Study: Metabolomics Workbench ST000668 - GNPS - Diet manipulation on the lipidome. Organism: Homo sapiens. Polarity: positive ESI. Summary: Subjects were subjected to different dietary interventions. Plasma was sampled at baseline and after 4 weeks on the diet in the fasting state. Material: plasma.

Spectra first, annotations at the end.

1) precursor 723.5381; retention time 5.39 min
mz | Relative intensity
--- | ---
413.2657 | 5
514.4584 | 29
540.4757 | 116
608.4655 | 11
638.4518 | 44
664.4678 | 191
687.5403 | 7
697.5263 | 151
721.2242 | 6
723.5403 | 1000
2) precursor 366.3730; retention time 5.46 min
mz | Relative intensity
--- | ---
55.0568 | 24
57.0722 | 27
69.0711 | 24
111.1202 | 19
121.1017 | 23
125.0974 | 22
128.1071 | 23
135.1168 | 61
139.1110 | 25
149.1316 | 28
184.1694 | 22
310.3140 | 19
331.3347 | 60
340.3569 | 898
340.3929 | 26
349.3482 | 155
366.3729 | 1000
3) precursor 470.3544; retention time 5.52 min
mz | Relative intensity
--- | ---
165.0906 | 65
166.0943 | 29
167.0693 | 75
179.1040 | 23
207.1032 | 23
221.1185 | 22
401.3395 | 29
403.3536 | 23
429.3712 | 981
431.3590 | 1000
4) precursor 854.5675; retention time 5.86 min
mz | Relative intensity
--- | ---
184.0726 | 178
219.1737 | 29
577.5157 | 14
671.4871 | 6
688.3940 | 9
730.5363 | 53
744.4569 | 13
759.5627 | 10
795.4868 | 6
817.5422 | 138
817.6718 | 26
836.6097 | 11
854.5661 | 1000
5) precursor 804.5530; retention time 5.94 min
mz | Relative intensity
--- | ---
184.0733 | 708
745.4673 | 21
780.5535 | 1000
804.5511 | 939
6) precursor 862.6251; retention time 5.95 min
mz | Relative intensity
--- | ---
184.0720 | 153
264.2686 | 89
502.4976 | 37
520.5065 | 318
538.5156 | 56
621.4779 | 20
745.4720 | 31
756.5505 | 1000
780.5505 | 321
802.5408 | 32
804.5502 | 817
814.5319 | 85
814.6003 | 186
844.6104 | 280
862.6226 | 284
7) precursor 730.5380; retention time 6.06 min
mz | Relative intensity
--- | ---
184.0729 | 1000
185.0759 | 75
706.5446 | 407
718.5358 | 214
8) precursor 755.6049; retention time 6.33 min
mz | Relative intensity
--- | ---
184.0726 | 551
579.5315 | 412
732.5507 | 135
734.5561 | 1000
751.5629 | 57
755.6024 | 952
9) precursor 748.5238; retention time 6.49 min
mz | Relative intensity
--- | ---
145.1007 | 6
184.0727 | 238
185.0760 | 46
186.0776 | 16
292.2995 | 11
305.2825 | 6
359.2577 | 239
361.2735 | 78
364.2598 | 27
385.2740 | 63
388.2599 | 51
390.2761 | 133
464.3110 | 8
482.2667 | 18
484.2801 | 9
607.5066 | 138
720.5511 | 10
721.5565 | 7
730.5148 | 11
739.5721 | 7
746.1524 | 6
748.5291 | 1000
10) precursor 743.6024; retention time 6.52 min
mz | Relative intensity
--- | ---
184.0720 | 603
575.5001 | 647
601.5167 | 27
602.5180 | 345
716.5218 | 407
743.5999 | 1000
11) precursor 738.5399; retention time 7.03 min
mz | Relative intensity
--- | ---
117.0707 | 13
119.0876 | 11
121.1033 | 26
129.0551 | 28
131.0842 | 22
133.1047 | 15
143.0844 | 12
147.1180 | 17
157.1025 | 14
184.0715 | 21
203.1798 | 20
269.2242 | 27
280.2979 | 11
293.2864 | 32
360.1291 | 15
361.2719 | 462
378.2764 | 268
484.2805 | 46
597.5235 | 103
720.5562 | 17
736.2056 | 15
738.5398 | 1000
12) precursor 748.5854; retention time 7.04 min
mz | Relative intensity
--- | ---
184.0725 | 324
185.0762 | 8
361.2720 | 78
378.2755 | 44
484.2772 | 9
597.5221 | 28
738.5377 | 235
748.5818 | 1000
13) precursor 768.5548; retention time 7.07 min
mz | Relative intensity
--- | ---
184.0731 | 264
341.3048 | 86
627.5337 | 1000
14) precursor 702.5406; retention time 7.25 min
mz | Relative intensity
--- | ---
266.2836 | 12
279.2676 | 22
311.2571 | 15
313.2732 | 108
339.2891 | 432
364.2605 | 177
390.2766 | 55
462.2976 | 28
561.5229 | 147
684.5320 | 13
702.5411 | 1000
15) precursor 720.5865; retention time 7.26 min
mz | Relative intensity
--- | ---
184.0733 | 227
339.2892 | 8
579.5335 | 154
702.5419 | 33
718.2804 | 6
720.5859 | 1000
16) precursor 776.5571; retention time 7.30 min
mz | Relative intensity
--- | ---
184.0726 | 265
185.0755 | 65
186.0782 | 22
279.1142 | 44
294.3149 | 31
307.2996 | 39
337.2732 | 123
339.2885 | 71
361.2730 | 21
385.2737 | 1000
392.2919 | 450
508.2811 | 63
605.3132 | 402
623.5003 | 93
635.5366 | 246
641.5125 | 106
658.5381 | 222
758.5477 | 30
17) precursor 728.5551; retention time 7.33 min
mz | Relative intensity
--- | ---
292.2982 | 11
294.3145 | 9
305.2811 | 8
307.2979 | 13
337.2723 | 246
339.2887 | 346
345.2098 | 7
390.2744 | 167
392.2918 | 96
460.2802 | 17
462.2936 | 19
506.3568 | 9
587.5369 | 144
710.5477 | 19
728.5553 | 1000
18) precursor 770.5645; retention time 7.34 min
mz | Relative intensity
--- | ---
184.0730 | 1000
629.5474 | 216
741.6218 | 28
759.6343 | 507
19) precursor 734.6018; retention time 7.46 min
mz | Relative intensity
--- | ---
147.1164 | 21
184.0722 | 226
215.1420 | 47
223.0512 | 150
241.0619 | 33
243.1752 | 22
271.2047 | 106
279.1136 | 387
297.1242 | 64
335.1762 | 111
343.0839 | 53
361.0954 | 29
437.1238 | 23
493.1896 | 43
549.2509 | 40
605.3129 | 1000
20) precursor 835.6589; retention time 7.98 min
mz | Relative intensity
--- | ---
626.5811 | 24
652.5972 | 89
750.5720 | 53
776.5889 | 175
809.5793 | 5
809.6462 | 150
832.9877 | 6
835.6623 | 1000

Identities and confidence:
1 (723.5381): [M+Na]+ of SM 34:2;O2, C39H77N2O6P.
Peak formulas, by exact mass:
  638.4518 C34H66NNaO6P+ (loss of C5H11N)
  664.4678 C36H68NNaO6P+ (loss of C3H9N)
  723.5403 precursor
2 (366.3730): The ion is C24H48NO+.
Peak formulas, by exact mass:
  135.1168 C10H15+
  331.3347 C24H43+ (loss of H2O + NH3)
  340.3569 C22H46NO+ (loss of C2H2)
  349.3482 C24H45O+ (loss of NH3)
  366.3729 precursor
3 (470.3544): No annotation.
4 (854.5675): [M+H]+ of PC 42:10, C50H80NO8P (rule-based lipid annotation).
Peak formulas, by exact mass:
  184.0726 C5H15NO4P+
  219.1737 C15H23O+
  577.5157 C37H69O4+
  688.3940 C38H59NO8P+
  744.4569 C42H67NO8P+
  854.5661 precursor
5 (804.5530): phosphatidylcholine; PC 38:7; C46H78NO8P; [M+H]+.
Peak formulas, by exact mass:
  184.0733 C5H15NO4P+
  804.5511 precursor
6 (862.6251): Ion C46H88NO13+, likely [M+H]+ of C46H87NO13; structure open. Confidence 0.93.
Peak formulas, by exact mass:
  184.0720 C9H12O4+•
  264.2686 C18H34N+
  520.5065 C34H66NO2+
  538.5156 C34H68NO3+
  756.5505 C38H78NO13+
  780.5505 C40H78NO13+ (loss of C6H10)
  804.5502 C42H78NO13+ (loss of C4H10)
  814.6003 C45H84NO11+ (loss of CH4O2)
  844.6104 C46H86NO12+ (loss of H2O)
  862.6226 precursor
7 (730.5380): Fragments are those of a phosphatidylcholine. Mass fits PC 32:2, C40H76NO8P, as [M+H]+.
Peak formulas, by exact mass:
  184.0729 C5H15NO4P+
8 (755.6049): Level 3: SM 38:3;O2 | C43H83N2O6P | [M+H]+. Only the total of carbons and double bonds is known.
Peak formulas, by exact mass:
  184.0726 C5H15NO4P+
  755.6024 precursor
9 (748.5238): The ion is C43H75NO7P+.
Peak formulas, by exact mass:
  184.0727 C5H15NO4P+
  292.2995 C20H38N+
  359.2577 C23H35O3+
  361.2735 C23H37O3+
  364.2598 C18H39NO4P+
  385.2740 C25H37O3+
  388.2599 C20H39NO4P+
  482.2667 C25H41NO6P+
  730.5148 C43H73NO6P+ (loss of H2O)
  748.5291 precursor
10 (743.6024): SM 37:2;O2, C42H83N2O6P, [M+H]+; sphingomyelin by its class-specific fragments.
Peak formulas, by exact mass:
  184.0720 C5H15NO4P+
  743.5999 precursor
11 (738.5399): The ion is C42H77NO7P+.
Peak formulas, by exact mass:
  129.0551 C6H9O3+
  131.0842 C10H11+
  203.1798 C15H23+
  269.2242 C20H29+
  361.2719 C23H37O3+
  484.2805 C25H43NO6P+
  597.5235 C40H69O3+
  738.5398 precursor
12 (748.5854): PC 33:0, C41H82NO8P, [M+H]+; phosphatidylcholine by its class-specific fragments. Only the total of carbons and double bonds is known.
Peak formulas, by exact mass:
  184.0725 C5H15NO4P+
  361.2720 C23H37O3+
  378.2755 C19H41NO4P+
  597.5221 C40H69O3+
  748.5818 precursor
13 (768.5548): The ion is C43H79NO8P+.
Peak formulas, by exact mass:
  184.0731 C5H15NO4P+
  341.3048 C21H41O3+
  627.5337 C41H71O4+
14 (702.5406): Ion C39H77NO7P+, likely [M+H]+ of C39H76NO7P; structure open. Likely class: Glycerophospholipids. Confidence 1.00.
Peak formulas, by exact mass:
  279.2676 C19H35O+
  313.2732 C19H37O3+
  339.2891 C21H39O3+
  390.2766 C20H41NO4P+
  462.2976 C23H45NO6P+
  561.5229 C37H69O3+
  702.5411 precursor
15 (720.5865): [M+H]+ of PC O-32:0, C40H82NO7P (rule-based lipid annotation).
Peak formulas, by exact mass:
  184.0733 C5H15NO4P+
  579.5335 C37H71O4+
  720.5859 precursor
16 (776.5571): The ion is C45H79NO7P+. Likely class: Glycerophospholipids. Confidence 1.00.
Peak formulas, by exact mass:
  184.0726 C5H15NO4P+
  279.1142 C15H20O3P+
  337.2732 C21H37O3+
  339.2885 C21H39O3+
  508.2811 C27H43NO6P+
17 (728.5551): Ion C41H79NO7P+, likely [M+H]+ of C41H78NO7P; structure open.
Peak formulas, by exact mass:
  337.2723 C21H37O3+
  339.2887 C21H39O3+
  390.2744 C20H41NO4P+
  460.2802 C23H43NO6P+
  587.5369 C39H71O3+
  710.5477 C41H77NO6P+ (loss of H2O)
  728.5553 precursor
18 (770.5645): The ion is C43H81NO8P+. Confidence 0.97.
Peak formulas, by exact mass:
  184.0730 C5H15NO4P+
  629.5474 C41H73O4+
19 (734.6018): No annotation.
20 (835.6589): Ion C47H93N2NaO6P+, likely [M+Na]+ of C47H93N2O6P; structure open.
Peak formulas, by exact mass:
  626.5811 C40H77NNaO2+
  750.5720 C42H82NNaO6P+ (loss of C5H11N)
  776.5889 C44H84NNaO6P+ (loss of C3H9N)
  809.6462 C45H91N2NaO6P+ (loss of C2H2)
  835.6623 precursor
